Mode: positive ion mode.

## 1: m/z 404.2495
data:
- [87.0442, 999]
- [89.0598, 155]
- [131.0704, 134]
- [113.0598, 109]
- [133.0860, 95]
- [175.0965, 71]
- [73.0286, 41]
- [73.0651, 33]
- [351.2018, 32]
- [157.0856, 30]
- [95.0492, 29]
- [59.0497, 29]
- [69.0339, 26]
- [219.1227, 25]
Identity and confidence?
Ion formula C16H38NO10+; adduct and structure open. Another ion of the same compound would help confirm this. Retention time: 131 s.
Fragment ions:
  73.0286 C3H5O2+
  87.0442 C4H7O2+
  89.0598 C4H9O2+
  113.0598 C6H9O2+
  131.0704 C6H11O3+
  133.0860 C6H13O3+
  175.0965 C8H15O4+

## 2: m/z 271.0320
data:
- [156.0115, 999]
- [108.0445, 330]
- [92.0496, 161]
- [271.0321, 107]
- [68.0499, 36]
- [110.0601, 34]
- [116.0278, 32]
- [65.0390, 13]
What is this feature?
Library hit: sulfamethizole; C9H10N4O2S2; [M+H]+; Cc1nnc(NS(=O)(=O)c2ccc(N)cc2)s1. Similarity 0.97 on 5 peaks. Retention time: 133 s.
Fragment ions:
  92.0496 C6H6N+ from *c1ccc(N)cc1
  108.0445 C6H6NO+ (loss of C3H5N3OS2)
  110.0601 C6H8NO+ (loss of C3H3N3OS2)
  116.0278 C3H6N3S+ (loss of C6H5NO2S)
  156.0115 C6H6NO2S+ from *S(=O)(=O)c1ccc(N)cc1
  271.0321 C9H11N4O2S2+ precursor

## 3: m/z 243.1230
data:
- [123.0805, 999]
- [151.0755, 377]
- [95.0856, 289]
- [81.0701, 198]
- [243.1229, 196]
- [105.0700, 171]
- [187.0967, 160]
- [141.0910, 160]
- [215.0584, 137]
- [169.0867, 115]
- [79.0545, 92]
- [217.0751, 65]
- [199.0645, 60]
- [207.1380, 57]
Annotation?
Ion formula C12H19O5+; adduct and structure open. Retention time: 133 s.
Fragment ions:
  79.0545 C6H7+ (loss of C6H12O5)
  81.0701 C6H9+ (loss of C6H10O5)
  95.0856 C7H11+ (loss of C5H8O5)
  105.0700 C8H9+ (loss of C4H10O5)
  123.0805 C8H11O+ (loss of C4H8O4)
  141.0910 C8H13O2+ (loss of C4H6O3)
  151.0755 C9H11O2+ (loss of C3H8O3)
  169.0867 C9H13O3+ (loss of C3H6O2)
  187.0967 C9H15O4+ (loss of C3H4O)
  243.1229 C12H19O5+ precursor

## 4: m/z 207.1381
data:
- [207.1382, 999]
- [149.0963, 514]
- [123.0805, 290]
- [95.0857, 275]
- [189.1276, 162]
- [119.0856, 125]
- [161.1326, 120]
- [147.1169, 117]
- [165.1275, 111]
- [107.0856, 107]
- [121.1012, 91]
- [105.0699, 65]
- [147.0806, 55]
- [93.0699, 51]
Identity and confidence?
Ion formula C13H19O2+; adduct and structure open. Retention time: 133 s.
Fragment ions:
  93.0699 C7H9+ (loss of C6H10O2)
  95.0857 C7H11+ (loss of C6H8O2)
  105.0699 C8H9+ (loss of C5H10O2)
  107.0856 C8H11+ (loss of C5H8O2)
  119.0856 C9H11+ (loss of C4H8O2)
  121.1012 C9H13+ (loss of C4H6O2)
  123.0805 C8H11O+ (loss of C5H8O)
  147.0806 C10H11O+ (loss of C3H8O)
  147.1169 C11H15+ (loss of C2H4O2)
  149.0963 C10H13O+ (loss of C3H6O)
  161.1326 C12H17+ (loss of CH2O2)
  165.1275 C11H17O+ (loss of C2H2O)
  189.1276 C13H17O+ (loss of H2O)
  207.1382 C13H19O2+ precursor

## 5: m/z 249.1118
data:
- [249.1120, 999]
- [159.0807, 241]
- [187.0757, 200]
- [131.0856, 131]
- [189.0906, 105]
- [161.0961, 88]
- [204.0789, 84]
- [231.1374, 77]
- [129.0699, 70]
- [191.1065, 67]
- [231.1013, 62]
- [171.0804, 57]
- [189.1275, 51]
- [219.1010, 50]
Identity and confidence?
Ion formula C14H17O4+; adduct and structure open. Retention time: 134 s.
Fragment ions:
  129.0699 C10H9+ (loss of C4H8O4)
  131.0856 C10H11+ (loss of C4H6O4)
  159.0807 C11H11O+ (loss of C3H6O3)
  161.0961 C11H13O+ (loss of C3H4O3)
  171.0804 C12H11O+ (loss of C2H6O3)
  187.0757 C12H11O2+ (loss of C2H6O2)
  189.0906 C12H13O2+ (loss of C2H4O2)
  191.1065 C12H15O2+ (loss of C2H2O2)
  204.0789 C12H12O3+•
  219.1010 C13H15O3+ (loss of CH2O)
  231.1013 C14H15O3+ (loss of H2O)
  249.1120 C14H17O4+ precursor

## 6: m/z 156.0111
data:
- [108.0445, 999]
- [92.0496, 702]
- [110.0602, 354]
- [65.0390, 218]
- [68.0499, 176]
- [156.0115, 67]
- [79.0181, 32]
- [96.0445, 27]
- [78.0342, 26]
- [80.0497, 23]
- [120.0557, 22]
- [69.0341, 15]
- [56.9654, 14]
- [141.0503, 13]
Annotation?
C6H7NO3S, seen as [M+H-H2O]+; assigned to Sulfanilic acid, Nc1ccc(S(=O)(=O)O)cc1. Retention time: 135 s.
Fragment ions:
  65.0390 C5H5+ (loss of CHNO2S)
  68.0499 C4H6N+ (loss of C2O2S)
  92.0496 C6H6N+ from *c1ccc(N)cc1
  108.0445 C6H6NO+ (loss of OS)
  156.0115 C6H6NO2S+ precursor
Candidates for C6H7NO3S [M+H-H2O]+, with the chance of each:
  Sulfanilic acid, Nc1ccc(S(=O)(=O)O)cc1, p=99%
  not listed, p=1%

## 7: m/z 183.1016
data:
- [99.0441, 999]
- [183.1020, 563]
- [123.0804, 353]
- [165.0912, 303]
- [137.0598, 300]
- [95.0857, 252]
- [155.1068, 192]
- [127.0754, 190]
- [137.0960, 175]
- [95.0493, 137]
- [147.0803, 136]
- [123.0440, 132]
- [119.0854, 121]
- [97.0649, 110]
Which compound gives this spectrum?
Ion formula C10H15O3+; adduct and structure open. Retention time: 136 s.
Fragment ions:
  95.0493 C6H7O+ (loss of C4H8O2)
  95.0857 C7H11+ (loss of C3H4O3)
  97.0649 C6H9O+ (loss of C4H6O2)
  99.0441 C5H7O2+ (loss of C5H8O)
  119.0854 C9H11+ (loss of CH2O2 + H2O)
  123.0440 C7H7O2+ (loss of C3H8O)
  123.0804 C8H11O+ (loss of C2H4O2)
  127.0754 C7H11O2+ (loss of C3H4O)
  137.0598 C8H9O2+ (loss of C2H6O)
  137.0960 C9H13O+ (loss of CH2O2)
  147.0803 C10H11O+ (loss of 2 H2O)
  155.1068 C9H15O2+ (loss of CO)
  165.0912 C10H13O2+ (loss of H2O)
  183.1020 C10H15O3+ precursor

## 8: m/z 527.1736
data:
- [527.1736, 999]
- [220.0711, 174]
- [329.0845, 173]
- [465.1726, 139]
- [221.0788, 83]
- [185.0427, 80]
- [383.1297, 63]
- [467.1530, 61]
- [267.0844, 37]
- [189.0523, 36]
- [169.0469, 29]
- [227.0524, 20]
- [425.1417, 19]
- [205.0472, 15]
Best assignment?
Likely formula C22H32O13 ([M+Na]+, ion C22H32NaO13+). Likely class: Saccharolipids. Retention time: 136 s.
Fragment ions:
  169.0469 C6H10NaO4+
  185.0427 C6H10NaO5+
  189.0523 C9H10NaO3+
  205.0472 C9H10NaO4+
  220.0711 C10H13NaO4+•
  221.0788 C10H14NaO4+
  227.0524 C8H12NaO6+
  267.0844 C11H16NaO6+
  329.0845 C12H18NaO9+ (loss of C10H14O4)
  425.1417 C18H26NaO10+ (loss of C4H6O3)
  465.1726 C21H30NaO10+ (loss of CH2O3)
  467.1530 C20H28NaO11+ (loss of C2H4O2)
  527.1736 C22H32NaO13+ precursor
Candidates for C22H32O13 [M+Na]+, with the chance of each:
  COc1cc(CCO)cc(OC)c1OC1OC(COC(=O)CC(C)(O)CC(=O)O)C(O)C(O)C1O (in silico), p=10%
  COc1cc(CC(O)CO)ccc1OC1OC(COC(=O)CC(C)(O)CC(=O)O)C(O)C(O)C1O (in silico), p=4%
  not listed, p=86%

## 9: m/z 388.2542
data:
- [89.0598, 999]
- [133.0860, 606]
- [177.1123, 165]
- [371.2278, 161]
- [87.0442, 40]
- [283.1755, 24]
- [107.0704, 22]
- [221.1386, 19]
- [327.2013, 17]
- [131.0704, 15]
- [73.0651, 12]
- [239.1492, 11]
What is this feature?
C16H34O9, seen as [M+NH4]+; assigned to Octaethylene glycol, OCCOCCOCCOCCOCCOCCOCCOCCO. Retention time: 136 s.
Fragment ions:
  87.0442 C4H7O2+
  89.0598 C4H9O2+ from *CCOCCO
  133.0860 C6H13O3+ from *CCOCCOCCO
  177.1123 C8H17O4+ from *CCOCCOCCOCCO
  371.2278 C16H35O9+ (loss of NH3)
Candidates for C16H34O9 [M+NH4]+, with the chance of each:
  Octaethylene glycol, OCCOCCOCCOCCOCCOCCOCCOCCO, p=91%
  not listed, p=9%

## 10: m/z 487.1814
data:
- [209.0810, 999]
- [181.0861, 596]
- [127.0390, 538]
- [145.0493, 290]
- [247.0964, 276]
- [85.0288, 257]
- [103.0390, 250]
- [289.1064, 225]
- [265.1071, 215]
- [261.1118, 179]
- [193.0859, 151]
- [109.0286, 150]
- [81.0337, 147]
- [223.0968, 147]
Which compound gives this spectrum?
Ion formula C22H31O12+; adduct and structure open. Retention time: 136 s.
Fragment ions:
  81.0337 C5H5O+
  85.0288 C4H5O2+
  103.0390 C4H7O3+
  109.0286 C6H5O2+
  127.0390 C6H7O3+
  145.0493 C6H9O4+
  181.0861 C10H13O3+
  193.0859 C11H13O3+
  209.0810 C11H13O4+
  223.0968 C12H15O4+
  247.0964 C14H15O4+
  261.1118 C15H17O4+
  265.1071 C14H17O5+

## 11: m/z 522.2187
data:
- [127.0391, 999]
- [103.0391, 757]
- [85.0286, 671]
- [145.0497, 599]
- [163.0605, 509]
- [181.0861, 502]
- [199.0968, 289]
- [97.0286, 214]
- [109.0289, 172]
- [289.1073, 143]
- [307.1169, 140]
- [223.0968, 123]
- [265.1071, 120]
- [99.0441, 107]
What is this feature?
Likely formula C22H32O13 ([M+NH4]+, ion C22H36NO13+). Retention time: 137 s.
Fragment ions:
  85.0286 C4H5O2+
  97.0286 C5H5O2+
  99.0441 C5H7O2+
  103.0391 C4H7O3+
  109.0289 C6H5O2+
  127.0391 C6H7O3+
  145.0497 C6H9O4+
  163.0605 C6H11O5+
  181.0861 C10H13O3+
  199.0968 C10H15O4+
  223.0968 C12H15O4+
  265.1071 C14H17O5+

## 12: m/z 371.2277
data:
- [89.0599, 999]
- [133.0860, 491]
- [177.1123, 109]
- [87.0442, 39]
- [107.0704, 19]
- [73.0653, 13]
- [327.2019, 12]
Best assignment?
Ion formula C16H35O9+; adduct and structure open. Retention time: 139 s.
Fragment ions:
  89.0599 C4H9O2+
  133.0860 C6H13O3+
  177.1123 C8H17O4+ (loss of C8H18O5)

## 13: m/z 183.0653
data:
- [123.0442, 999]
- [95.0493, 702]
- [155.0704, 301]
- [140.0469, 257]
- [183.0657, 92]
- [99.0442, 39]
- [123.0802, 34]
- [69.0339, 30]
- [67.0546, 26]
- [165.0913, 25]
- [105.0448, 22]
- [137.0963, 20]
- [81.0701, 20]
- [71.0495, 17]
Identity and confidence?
Syringaldehyde, C9H10O4, [M+H]+, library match (level 2). SMILES c1(O)c(OC)cc(C=O)cc1OC. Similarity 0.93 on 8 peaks. Retention time: 146 s.
Fragment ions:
  67.0546 C5H7+ (loss of C4H4O4)
  95.0493 C6H7O+ (loss of C3H4O3)
  123.0442 C7H7O2+ (loss of C2H4O2)
  140.0469 C7H8O3+•
  155.0704 C8H11O3+ (loss of CO)
  183.0657 C9H11O4+ precursor

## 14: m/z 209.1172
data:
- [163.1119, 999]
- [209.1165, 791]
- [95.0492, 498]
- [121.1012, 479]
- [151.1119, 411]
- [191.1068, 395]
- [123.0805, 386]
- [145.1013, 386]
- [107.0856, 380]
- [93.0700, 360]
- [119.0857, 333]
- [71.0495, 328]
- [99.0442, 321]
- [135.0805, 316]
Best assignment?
Ion formula C12H17O3+; adduct and structure open. Retention time: 146 s.
Fragment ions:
  71.0495 C4H7O+ (loss of C8H10O2)
  93.0700 C7H9+ (loss of C5H8O3)
  95.0492 C6H7O+ (loss of C6H10O2)
  99.0442 C5H7O2+ (loss of C7H10O)
  107.0856 C8H11+ (loss of C4H6O3)
  119.0857 C9H11+ (loss of C3H6O3)
  121.1012 C9H13+ (loss of C3H4O3)
  123.0805 C8H11O+ (loss of C4H6O2)
  135.0805 C9H11O+ (loss of C3H6O2)
  145.1013 C11H13+ (loss of CH2O2 + H2O)
  151.1119 C10H15O+ (loss of C2H2O2)
  163.1119 C11H15O+ (loss of CH2O2)
  191.1068 C12H15O2+ (loss of H2O)
  209.1165 C12H17O3+ precursor

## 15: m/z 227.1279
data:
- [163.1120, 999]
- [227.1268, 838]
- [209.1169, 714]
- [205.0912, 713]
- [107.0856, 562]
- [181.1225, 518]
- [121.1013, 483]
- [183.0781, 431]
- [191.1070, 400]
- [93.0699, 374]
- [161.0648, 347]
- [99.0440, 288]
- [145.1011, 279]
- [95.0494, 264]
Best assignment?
Likely formula C12H18O4 ([M+H]+, ion C12H19O4+). Retention time: 146 s.
Fragment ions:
  93.0699 C7H9+ (loss of C5H10O4)
  95.0494 C6H7O+ (loss of C6H12O3)
  99.0440 C5H7O2+ (loss of C7H12O2)
  107.0856 C8H11+ (loss of C4H8O4)
  121.1013 C9H13+ (loss of C3H6O4)
  145.1011 C11H13+ (loss of CH6O4)
  163.1120 C11H15O+ (loss of CH2O2 + H2O)
  181.1225 C11H17O2+ (loss of CH2O2)
  191.1070 C12H15O2+ (loss of 2 H2O)
  209.1169 C12H17O3+ (loss of H2O)
  227.1268 C12H19O4+ precursor

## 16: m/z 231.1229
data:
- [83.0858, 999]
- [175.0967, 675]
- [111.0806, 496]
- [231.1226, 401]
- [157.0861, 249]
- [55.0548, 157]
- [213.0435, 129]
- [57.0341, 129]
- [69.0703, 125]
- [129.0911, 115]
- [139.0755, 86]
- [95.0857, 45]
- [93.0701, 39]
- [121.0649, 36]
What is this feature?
Level 3: related to the [M+H]+ ion of Suberyl glycine, O=C(O)CCCCCCC(=O)NCC(=O)O, with +CH -N (-0.9952 Da). Ion C11H19O5+, neutral C11H18O5. Treat the relationship as a lead only. Retention time: 148 s.
Fragment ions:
  55.0548 C4H7+ (loss of C7H12O5)
  69.0703 C5H9+ (loss of C6H10O5)
  83.0858 C6H11+ (loss of C5H8O5)
  93.0701 C7H9+ (loss of C4H10O5)
  95.0857 C7H11+ (loss of C4H8O5)
  111.0806 C7H11O+ (loss of C4H8O4)
  121.0649 C8H9O+ (loss of C3H10O4)
  129.0911 C7H13O2+ (loss of C4H6O3)
  139.0755 C8H11O2+ (loss of C3H8O3)
  157.0861 C8H13O3+ (loss of C3H6O2)
  175.0967 C8H15O4+ (loss of C3H4O)
  231.1226 C11H19O5+ precursor

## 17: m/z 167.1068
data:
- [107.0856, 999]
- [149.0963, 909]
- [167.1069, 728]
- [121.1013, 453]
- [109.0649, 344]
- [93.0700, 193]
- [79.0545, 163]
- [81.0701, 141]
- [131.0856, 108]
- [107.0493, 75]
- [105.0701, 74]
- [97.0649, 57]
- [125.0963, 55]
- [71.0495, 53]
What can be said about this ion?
Ion formula C10H15O2+; adduct and structure open. Retention time: 148 s.
Fragment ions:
  71.0495 C4H7O+ (loss of C6H8O)
  79.0545 C6H7+ (loss of C4H8O2)
  81.0701 C6H9+ (loss of C4H6O2)
  93.0700 C7H9+ (loss of C3H6O2)
  97.0649 C6H9O+ (loss of C4H6O)
  105.0701 C8H9+ (loss of C2H6O2)
  107.0493 C7H7O+ (loss of C3H8O)
  107.0856 C8H11+ (loss of C2H4O2)
  109.0649 C7H9O+ (loss of C3H6O)
  121.1013 C9H13+ (loss of CH2O2)
  125.0963 C8H13O+ (loss of C2H2O)
  131.0856 C10H11+ (loss of 2 H2O)
  149.0963 C10H13O+ (loss of H2O)
  167.1069 C10H15O2+ precursor

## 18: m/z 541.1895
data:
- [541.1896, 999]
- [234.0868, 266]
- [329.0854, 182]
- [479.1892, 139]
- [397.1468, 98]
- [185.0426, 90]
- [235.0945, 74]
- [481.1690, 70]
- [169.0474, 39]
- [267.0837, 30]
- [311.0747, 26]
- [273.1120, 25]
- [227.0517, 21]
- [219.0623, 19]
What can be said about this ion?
Likely formula C23H34O13 ([M+Na]+, ion C23H34NaO13+). Retention time: 148 s.
Fragment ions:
  169.0474 C6H10NaO4+
  185.0426 C6H10NaO5+
  219.0623 C10H12NaO4+
  234.0868 C11H15NaO4+•
  235.0945 C11H16NaO4+
  267.0837 C11H16NaO6+
  273.1120 C16H17O4+
  311.0747 C12H16NaO8+
  329.0854 C12H18NaO9+
  397.1468 C17H26NaO9+ (loss of C6H8O4)
  479.1892 C22H32NaO10+ (loss of CH2O3)
  481.1690 C21H30NaO11+ (loss of C2H4O2)
  541.1896 C23H34NaO13+ precursor
Candidates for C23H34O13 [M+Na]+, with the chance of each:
  COc1cc(CCCO)cc(OC)c1OC1OC(COC(=O)CC(C)(O)CC(=O)O)C(O)C(O)C1O (in silico), p=21%
  not listed, p=79%

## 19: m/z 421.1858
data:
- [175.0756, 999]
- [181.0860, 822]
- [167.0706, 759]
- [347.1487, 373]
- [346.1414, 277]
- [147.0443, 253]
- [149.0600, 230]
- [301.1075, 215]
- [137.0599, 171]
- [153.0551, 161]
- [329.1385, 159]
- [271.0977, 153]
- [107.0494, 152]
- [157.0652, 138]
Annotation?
Likely formula C22H28O8 ([M+H]+, ion C22H29O8+). Retention time: 150 s.
Fragment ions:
  107.0494 C7H7O+
  137.0599 C8H9O2+
  147.0443 C9H7O2+
  149.0600 C9H9O2+
  153.0551 C8H9O3+
  157.0652 C11H9O+
  167.0706 C9H11O3+
  175.0756 C11H11O2+
  181.0860 C10H13O3+
  271.0977 C16H15O4+ (loss of C6H14O4)
  301.1075 C17H17O5+ (loss of C5H12O3)
  329.1385 C19H21O5+ (loss of C3H8O3)
  346.1414 C19H22O6+•
  347.1487 C19H23O6+ (loss of C3H6O2)

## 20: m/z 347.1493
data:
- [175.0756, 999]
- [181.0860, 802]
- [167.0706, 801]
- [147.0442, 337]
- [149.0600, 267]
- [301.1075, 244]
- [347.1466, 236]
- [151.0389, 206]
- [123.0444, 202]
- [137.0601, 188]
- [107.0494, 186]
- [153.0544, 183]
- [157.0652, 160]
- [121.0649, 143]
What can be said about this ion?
Ion formula C19H23O6+; adduct and structure open. Retention time: 150 s.
Fragment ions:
  107.0494 C7H7O+
  121.0649 C8H9O+
  123.0444 C7H7O2+
  137.0601 C8H9O2+
  147.0442 C9H7O2+
  149.0600 C9H9O2+ (loss of C10H14O4)
  151.0389 C8H7O3+ (loss of C11H16O3)
  153.0544 C8H9O3+ (loss of C11H14O3)
  157.0652 C11H9O+ (loss of C8H14O5)
  167.0706 C9H11O3+ (loss of C10H12O3)
  175.0756 C11H11O2+ (loss of C8H12O4)
  181.0860 C10H13O3+ (loss of C9H10O3)
  301.1075 C17H17O5+ (loss of C2H6O)
  347.1466 C19H23O6+ precursor

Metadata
Species: Homo sapiens
Acquired on: Q Exactive
Time: day 25
Method: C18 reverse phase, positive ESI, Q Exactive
Treatment: bacteriophage therapy with antibiotics
Extract: ethanol-water (1:1)
Material: skin swab
Clinical group: Staphylococcus aureus device infection
Study: Bacteriophage
MassIVE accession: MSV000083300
